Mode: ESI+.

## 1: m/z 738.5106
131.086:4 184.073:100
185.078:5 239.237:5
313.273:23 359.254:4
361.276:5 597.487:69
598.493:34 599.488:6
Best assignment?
Ion formula C41H73NO8P+; adduct and structure open. Class: Glycerophospholipids. tR 633 s.
Fragment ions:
313.273 C19H37O3+
239.237 C16H31O+
184.073 C5H15NO4P+
131.086 C10H11+

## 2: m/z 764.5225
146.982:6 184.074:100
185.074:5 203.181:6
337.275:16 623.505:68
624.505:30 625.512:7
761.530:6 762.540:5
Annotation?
Ion formula C43H75NO8P+; adduct and structure open. Class: Glycerophospholipids. tR 633 s.
Fragment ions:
623.505 C41H67O4+
337.275 C21H37O3+
184.074 C5H15NO4P+

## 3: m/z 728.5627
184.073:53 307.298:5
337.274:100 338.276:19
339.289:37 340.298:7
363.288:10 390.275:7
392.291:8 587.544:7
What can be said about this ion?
Ion formula C41H79NO7P+; adduct and structure open. Class: Glycerophospholipids. tR 634 s.
Fragment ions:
363.288 C23H39O3+
339.289 C21H39O3+
337.274 C21H37O3+
184.073 C5H15NO4P+

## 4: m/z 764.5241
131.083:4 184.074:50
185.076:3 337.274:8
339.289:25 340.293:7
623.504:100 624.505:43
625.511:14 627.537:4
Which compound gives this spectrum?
Ion formula C43H75NO8P+; adduct and structure open. Class: Glycerophospholipids. tR 638 s.
Fragment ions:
627.537 C41H71O4+
623.504 C41H67O4+
339.289 C21H39O3+
337.274 C21H37O3+
184.074 C5H15NO4P+

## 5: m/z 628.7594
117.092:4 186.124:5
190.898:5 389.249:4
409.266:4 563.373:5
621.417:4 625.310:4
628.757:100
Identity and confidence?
Not annotated. tR 672 s.

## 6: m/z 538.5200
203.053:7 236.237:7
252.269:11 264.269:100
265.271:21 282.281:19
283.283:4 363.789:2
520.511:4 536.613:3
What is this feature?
Lipid: Cer 18:1;O2/16:0 (C34H67NO3, [M+H]+). tR 685 s.
Fragment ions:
264.269 C18H34N+
252.269 C17H34N+
236.237 C16H30N+

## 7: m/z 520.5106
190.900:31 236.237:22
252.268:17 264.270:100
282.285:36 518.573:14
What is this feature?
Level 3: Cer 18:1;O2/16:0 | C34H67NO3 | [M+H-H2O]+. Double-bond positions are not determined. tR 685 s.
Fragment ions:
264.270 C18H34N+
252.268 C17H34N+
236.237 C16H30N+

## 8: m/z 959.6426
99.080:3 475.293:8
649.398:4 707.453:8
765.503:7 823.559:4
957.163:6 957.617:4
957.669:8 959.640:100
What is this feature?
Not annotated. tR 690 s.

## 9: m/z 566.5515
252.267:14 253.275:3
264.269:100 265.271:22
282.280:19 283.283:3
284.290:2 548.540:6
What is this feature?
Head-group and chain ions give ceramide: Cer 18:1;O2/18:0, C36H71NO3, [M+H]+. Double-bond positions are not determined. tR 726 s.
Fragment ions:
548.540 C36H70NO2+ loss of H2O
282.280 C18H36NO+
264.269 C18H34N+

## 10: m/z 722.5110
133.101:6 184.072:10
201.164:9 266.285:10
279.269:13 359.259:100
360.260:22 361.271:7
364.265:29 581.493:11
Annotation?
Ion formula C41H73NO7P+; adduct and structure open. Class: Glycerophospholipids. tR 788 s.
Fragment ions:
581.493 C39H65O3+
364.265 C25H34NO+
359.259 C23H35O3+
279.269 C19H35O+
266.285 C18H36N+
201.164 C15H21+
184.072 C9H12O4+•
133.101 C10H13+

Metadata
Source given for the study: food metagenome
Instrument: maXis
Sample metadata: setting: solid material, frozen; material: Lamb_shoulder_chop_cooked_NS_as_to_fat_eaten; method: C18 reverse phase UHPLC, ESI positive, Bruker maXis impact HD; extract: ethanol-water (19:1)
Study: GFOP - Food - Beverage - Data set 1
Keywords: GFOP, Food, Beverage, FoodOmics, untargeted metabolomics
